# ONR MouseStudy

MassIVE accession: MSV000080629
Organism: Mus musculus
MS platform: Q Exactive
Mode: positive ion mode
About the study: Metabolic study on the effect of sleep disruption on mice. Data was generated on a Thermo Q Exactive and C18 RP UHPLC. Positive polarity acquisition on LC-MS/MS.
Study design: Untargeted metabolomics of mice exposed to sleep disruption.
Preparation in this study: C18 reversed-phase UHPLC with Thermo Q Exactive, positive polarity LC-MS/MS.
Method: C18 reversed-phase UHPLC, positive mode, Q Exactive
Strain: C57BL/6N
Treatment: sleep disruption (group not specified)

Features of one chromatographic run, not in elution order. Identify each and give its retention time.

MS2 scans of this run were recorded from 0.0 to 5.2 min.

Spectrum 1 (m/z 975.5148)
85.028|6772 C4H5O2+
91.039|3784 C3H7O3+
95.086|4541 C7H11+
109.101|3798 C8H13+
127.039|3701 C6H7O3+
141.018|9999 C6H5O4+
145.049|5419 C6H9O4+
163.060|5087 C6H11O5+
439.357|5571 C30H47O2+
457.367|5273 C30H49O3+
What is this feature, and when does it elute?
Ion formula C48H79O20+; adduct and structure open. Retention 237 s.

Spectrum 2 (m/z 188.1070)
81.034|402 C5H5O+
145.089|1662 C10H11N+•
173.084|9999 C11H11NO+•
174.087|1427
188.107|5859 C12H14NO+ precursor
Which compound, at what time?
Ion formula C12H14NO+; adduct and structure open. Retention 202 s.

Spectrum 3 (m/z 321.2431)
69.070|5253 C5H9+
81.070|6606 C6H9+
95.086|6308 C7H11+
107.086|8778 C8H11+
109.101|7802 C8H13+
125.060|6113 C7H9O2+
135.117|5732 C10H15+
137.096|8193 C9H13O+
303.231|9999 C20H31O2+
321.241|6264 C20H33O3+ precursor
Identity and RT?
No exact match. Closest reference: FA 18:4 ([M+H]+ 277.2162), shifted by +44.0262 (+C2H4O). That gives C20H32O3 ([M+H]+). The scaffold is a hypothesis. Retention 242 s.

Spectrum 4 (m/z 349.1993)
67.055|238 C5H7+
81.070|380 C6H9+
86.096|303
132.102|384
173.117|263 C9H17O3+
195.138|504 C12H19O2+
219.175|4021 C15H23O+
221.115|260 C11H18NaO3+
251.126|263 C12H20NaO4+
349.199|9999 C18H30NaO5+ precursor
Identity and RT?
C18H30NaO5+; most likely C18H30O5 as [M+Na]+. No structure assigned. Retention 240 s.

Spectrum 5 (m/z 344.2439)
69.070|8686 C5H9+
79.054|5864 C6H7+
81.070|9960 C6H9+
93.070|7079 C7H9+
95.086|5605 C7H11+
97.065|9999 C6H9O+
107.086|5087 C8H11+
109.065|6035 C7H9O+
115.075|6020 C6H11O2+
121.101|5976 C9H13+
Identity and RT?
C18H34NO5+; most likely C18H30O5 as [M+NH4]+. No structure assigned. Retention 244 s.

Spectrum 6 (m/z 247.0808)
69.034|2551 C4H5O+
81.034|1633 C5H5O+
85.028|3029 C4H5O2+
97.028|982 C5H5O2+
99.044|1149 C5H7O2+
103.039|1252 C4H7O3+
109.028|4162 C6H5O2+
124.087|4423
127.039|9999 C6H7O3+
187.060|1010 C8H11O5+
Annotation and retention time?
Ion formula C10H15O7+; adduct and structure open. Retention 198 s.
Structure candidates, most likely first: CC(=O)OC1C2COC(O2)C(OC(C)=O)C1O as [M+H]+: 9%; cellulose acetate, CC(=O)OCC1OC(O)C(OC(C)=O)C(O)C1O as [M+H-H2O]+: 5%; CC(=O)OC1C2OCC(O2)C(O)C1OC(C)=O as [M+H]+: 4%; CC(=O)OCC1OC(O)(COC(C)=O)C(O)C1O as [M+H-H2O]+: 4%; other: 78%

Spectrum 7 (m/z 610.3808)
81.070|5253 C6H9+
95.086|9999 C7H11+
109.101|7114 C8H13+
123.117|4890 C9H15+
137.132|4636 C10H17+
149.133|2317 C11H17+
151.148|3725 C11H19+
223.123|4599
291.268|8388 C20H35O+
309.279|2455 C20H37O2+
What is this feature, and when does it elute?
Ion formula C29H56NO12+; adduct and structure open. Retention 218 s.

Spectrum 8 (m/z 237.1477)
81.070|731 C6H9+
107.085|544 C8H11+
121.065|652 C8H9O+
137.060|643 C8H9O2+
159.117|2678 C12H15+
163.075|810 C10H11O2+
177.127|930 C12H17O+
181.086|1226 C10H13O3+
219.137|840 C14H19O2+
237.148|9999 C14H21O3+ precursor
Annotation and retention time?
C14H21O3+; most likely C14H20O3 as [M+H]+. No structure assigned. Retention 200 s.

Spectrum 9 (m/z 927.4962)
85.029|7582 C4H5O2+
95.086|5029 C7H11+
129.055|3352 C6H9O3+
135.117|3210 C10H15+
141.018|8061 C6H5O4+
261.185|4377 C17H25O2+
419.331|3554 C30H43O+
437.342|9999 C30H45O2+
438.345|3540
455.352|7529 C30H47O3+
Which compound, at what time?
Ion formula C47H75O18+; adduct and structure open. Retention 230 s.

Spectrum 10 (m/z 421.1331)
69.034|978 C4H5O+
81.034|1449 C5H5O+
85.029|638 C4H5O2+
97.028|1450 C5H5O2+
109.028|9999 C6H5O2+
110.032|678
115.039|734 C5H7O3+
127.039|1957 C6H7O3+
139.039|614 C7H7O3+
169.050|1586 C8H9O4+
What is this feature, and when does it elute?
Ion formula C17H25O12+; adduct and structure open. Retention 222 s.
Structure candidates for C17H24O12 [M+H]+, most likely first: CC(=O)OCC1OC(OCCC(=O)O)C(OC(C)=O)C(OC(C)=O)C1OC(C)=O: 6%; COC(=O)COC1OC(COC(C)=O)C(OC(C)=O)C(OC(C)=O)C1OC(C)=O: 5%; other: 89%

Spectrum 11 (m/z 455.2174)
145.028|1730 C9H5O2+
177.055|9999 C10H9O3+
178.058|1086
279.170|2834 C15H23N2O3+
280.173|476
Identity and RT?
Level 3: related to the [M+H]+ ion of Diferuloyl putrescine, COc1cc(C=CC(=O)NCCCCNC(=O)C=Cc2ccc(O)c(OC)c2)ccc1O, with +CH2 (+14.0157 Da). That gives C25H30N2O6 ([M+H]+). Suggests one more CH2 (methylated form or homolog). The formula is firmer than the structure. Retention 202 s.

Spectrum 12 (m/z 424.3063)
95.085|2193 C7H11+
121.101|1457 C9H13+
133.101|1470 C10H13+
253.159|1747
271.169|2868
335.224|3510
353.248|9999 C24H33O2+
354.251|2898
371.258|4323 C24H35O3+
389.270|2795 C24H37O4+
Annotation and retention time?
C24H42NO5+; most likely C24H38O5 as [M+NH4]+. No structure assigned. Class: Steroids and steroid derivatives. Retention 242 s.
Structure candidates for C24H38O5 [M+NH4]+, most likely first: 3-alpha-7-beta-12-keto, CC(CCC(=O)O)C1CCC2C3C(O)CC4CC(O)CCC4(C)C3CC(=O)C12C: 38%; CC(CCC(=O)O)C1CCC2C3OC(=O)CC4CC(O)CCC4(C)C3CCC12C: 6%; 6beta,12alpha-Dihydroxy-3-oxo-5beta-cholan-24-oic Acid, CC(CCC(=O)O)C1CCC2C3CC(O)C4CC(=O)CCC4(C)C3CC(O)C12C: 4%; CC(CCC(=O)O)C1CCC2C3CC(O)C4CC(O)CCC4(C)C3CC(=O)C12C: 4%; other: 48%

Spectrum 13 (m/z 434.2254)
86.097|1543 C5H12N+
104.107|9999 C5H14NO+
105.110|494
146.982|1700 C2H5NaO4P+
229.180|1249 C13H25O3+
375.154|4716 C15H29NaO7P+
376.158|911
434.226|1236 C18H38NNaO7P+ precursor
Identity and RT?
[M+Na]+ of LPC 10:0, C18H38NO7P; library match, given at the level the spectrum supports. (lysophosphatidylcholine). Retention 229 s.

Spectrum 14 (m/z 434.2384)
69.034|2448 C4H5O+
85.029|8036 C4H5O2+
97.028|2157 C5H5O2+
109.028|5136 C6H5O2+
127.039|9999 C6H7O3+
135.117|9237 C10H15+
177.127|1931 C12H17O+
187.060|4912 C8H11O5+
195.138|7450 C12H19O2+
205.071|6694 C8H13O6+
Which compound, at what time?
C20H36NO9+; most likely C20H32O9 as [M+NH4]+. No structure assigned. Retention 203 s.

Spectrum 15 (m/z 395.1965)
70.065|5423 C4H8N+
83.049|1396 C5H7O+
95.086|1247 C7H11+
121.028|3109 C7H5O2+
145.028|2194 C9H5O2+
177.055|9999 C10H9O3+
178.058|1322
202.122|1404 C13H16NO+
219.149|2658 C13H19N2O+
377.280|3184
What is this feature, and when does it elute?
C23H27N2O4+; most likely C23H26N2O4 as [M+H]+. No structure assigned. Class: Cinnamic acids and derivatives. Retention 224 s.
Structure candidates for C23H26N2O4 [M+H]+, most likely first: COc1cc(C=CC(=O)NCCCCNC(=O)C=Cc2ccccc2)ccc1O (in silico): 11%; COc1cc(C=CC(=O)N(CCCCN)C(=O)C=Cc2ccccc2)ccc1O (in silico): 6%; other: 83%

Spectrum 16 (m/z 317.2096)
81.070|6152 C6H9+
93.070|4917 C7H9+
105.070|5991 C8H9+
119.085|5400 C9H11+
133.101|5092 C10H13+
137.059|5454 C8H9O2+
147.117|9999 C11H15+
189.127|8998 C13H17O+
299.200|9872 C20H27O2+
317.211|7655 C20H29O3+ precursor
Which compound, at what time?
Ion formula C20H29O3+; adduct and structure open. Retention 236 s.

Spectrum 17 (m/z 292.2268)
69.070|566 C5H9+
81.070|763 C6H9+
93.070|375 C7H9+
95.086|703 C7H11+
107.086|379 C8H11+
109.101|411 C8H13+
119.085|409 C9H11+
274.216|1919 C18H28NO+
275.196|598
292.227|9999 C18H30NO2+ precursor
Which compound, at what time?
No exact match. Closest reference: FA 18:2;O3 ([M+H-2H2O]+ 293.2111), shifted by -0.9840 (+HN -O). Ion formula C18H30NO2+. Likely change: O replaced by NH (such as acid to amide). Treat the relationship as a lead only. Retention 203 s.

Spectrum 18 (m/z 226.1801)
81.070|2477 C6H9+
83.086|2215 C6H11+
95.086|2232 C7H11+
107.086|1645 C8H11+
121.101|1537 C9H13+
163.148|2257 C12H19+
180.175|4948 C12H22N+
195.115|1603
208.170|1944 C13H22NO+
226.180|9999 C13H24NO2+ precursor
Annotation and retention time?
Ion formula C13H24NO2+; adduct and structure open. Retention 224 s.

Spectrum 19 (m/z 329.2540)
70.065|1644 C4H8N+
112.087|927 C5H10N3+
115.087|1174 C5H11N2O+
116.071|1273 C5H10NO2+
158.092|3855 C6H12N3O2+
175.119|2282 C6H15N4O2+
244.042|937
270.206|1290 C15H28NO3+
312.227|1368 C16H30N3O3+
329.254|9999 C16H33N4O3+ precursor
Identity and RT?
[M+H]+ of C16H32N4O3. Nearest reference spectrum C10:0 N-Acyl Arginine, CCCCCCCCCC(=O)NC(CCCN=C(N)N)C(=O)O; the fit is partial, so an isomer is as likely. Retention 215 s.

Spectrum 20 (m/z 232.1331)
204.102|8764 C12H14NO2+
205.105|1316
218.118|467 C13H16NO2+
232.133|9999 C14H18NO2+ precursor
Which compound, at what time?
Ion formula C14H18NO2+; adduct and structure open. Retention 232 s.

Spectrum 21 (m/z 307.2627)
69.070|6176 C5H9+
81.070|9999 C6H9+
93.070|4448 C7H9+
95.086|9242 C7H11+
107.085|5063 C8H11+
109.101|6562 C8H13+
123.117|6332 C9H15+
137.133|4292 C10H17+
177.055|8354
290.212|4057
What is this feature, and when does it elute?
Ion formula C20H35O2+; adduct and structure open. Retention 204 s.
Structure candidates for C20H34O2 [M+H]+, most likely first: C=CC(C)(CCC=C(C)C)OC(O)C=C(C)CCC=C(C)C: 6%; CC(C)=CCCC(C)=CCOC(O)C=C(C)CCC=C(C)C: 6%; Plaunotol, CC(C)=CCCC(C)=CCCC(=CCCC(C)=CCO)CO: 3%; CC(C)=CCCC(C)=CCOOCC=C(C)CCC=C(C)C: 3%; other: 82%

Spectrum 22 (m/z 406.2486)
72.081|3803 C4H10N+
131.049|6371 C9H7O+
132.052|648
187.123|3086 C12H15N2+
188.107|9999 C12H14NO+
189.110|1199
202.123|1037 C13H16NO+
258.196|1378 C16H24N3+
389.222|757 C25H29N2O2+
406.249|4462 C25H32N3O2+ precursor
Which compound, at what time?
C25H32N3O2+; most likely C25H31N3O2 as [M+H]+. No structure assigned. Retention 206 s.
Structure candidates for C25H31N3O2 [M+H]+, most likely first: Maytenine, O=C(C=Cc1ccccc1)NCCCCNCCCNC(=O)C=Cc1ccccc1: 26%; NCCCCN(CCCNC(=O)C=Cc1ccccc1)C(=O)C=Cc1ccccc1 (in silico): 7%; other: 67%

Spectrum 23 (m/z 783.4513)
95.086|5239 C7H11+
109.101|4194 C8H13+
135.117|3691 C10H15+
141.018|9999 C6H5O4+
149.132|2910 C11H17+
203.180|3369 C15H23+
219.174|2636 C15H23O+
421.346|3530 C30H45O+
439.357|5600 C30H47O2+
457.367|5688 C30H49O3+
Annotation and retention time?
C41H67O14+; most likely C41H66O14 as [M+H]+. No structure assigned. Class: Prenol lipids. Retention 234 s.

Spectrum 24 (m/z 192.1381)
71.049|614 C4H7O+
105.070|9999 C8H9+
106.073|1012
122.096|6738 C8H12N+
123.100|644
133.065|974 C9H9O+
133.101|594 C10H13+
146.060|677
161.060|1048
192.138|1864 C12H18NO+ precursor
Annotation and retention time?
C12H18NO+; most likely C12H17NO as [M+H]+. No structure assigned. Retention 207 s.
Structure candidates for C12H17NO [M+H]+, most likely first: N-Phenethylisobutyramide, CC(C)C(=O)NCCc1ccccc1: 24%; C4 0 N-Acyl 2-phenylethylamine, CCCC(=O)NCCc1ccccc1: 13%; other: 63%

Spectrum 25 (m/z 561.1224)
70.065|435
86.097|554
109.028|467 C6H5O2+
127.039|1100 C6H7O3+
271.060|9999 C15H11O5+
272.063|1417
Which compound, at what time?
Ion formula C26H25O14+; adduct and structure open. Retention 206 s.

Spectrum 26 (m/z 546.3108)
138.022|1712 C3H8NO3S+
147.044|2175 C9H7O2+
156.032|9999 C3H10NO4S+
177.055|1334 C10H9O3+
209.132|1881 C16H17+
227.144|1490 C16H19O+
319.242|2646 C24H31+
337.253|4553 C24H33O+
492.278|5468 C27H42NO5S+
493.282|1501
Identity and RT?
C27H48NO8S+; most likely C27H47NO8S as [M+H]+. No structure assigned. Class: Steroids and steroid derivatives. Retention 208 s.
Structure candidates for C27H47NO8S [M+H]+, most likely first: CC(CCC(=O)NC(CO)CS(=O)(=O)O)C1CCC2C3C(O)CC4CC(O)CCC4(C)C3CC(O)C12C: 45%; CC(CCC(=O)NCC(O)CS(=O)(=O)O)C1CCC2C3C(O)CC4CC(O)CCC4(C)C3CC(O)C12C (in silico): 7%; other: 48%

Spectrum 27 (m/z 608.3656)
81.070|1382 C6H9+
93.070|9999 C7H9+
95.086|1500 C7H11+
109.101|999 C8H13+
123.117|1117 C9H15+
177.054|1593 C10H9O3+
209.190|1271 C14H25O+
271.242|1164 C20H31+
289.253|2368 C20H33O+
307.262|3091 C20H35O2+
Which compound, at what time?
C29H54NO12+; most likely C29H50O12 as [M+NH4]+. No structure assigned. Retention 210 s.
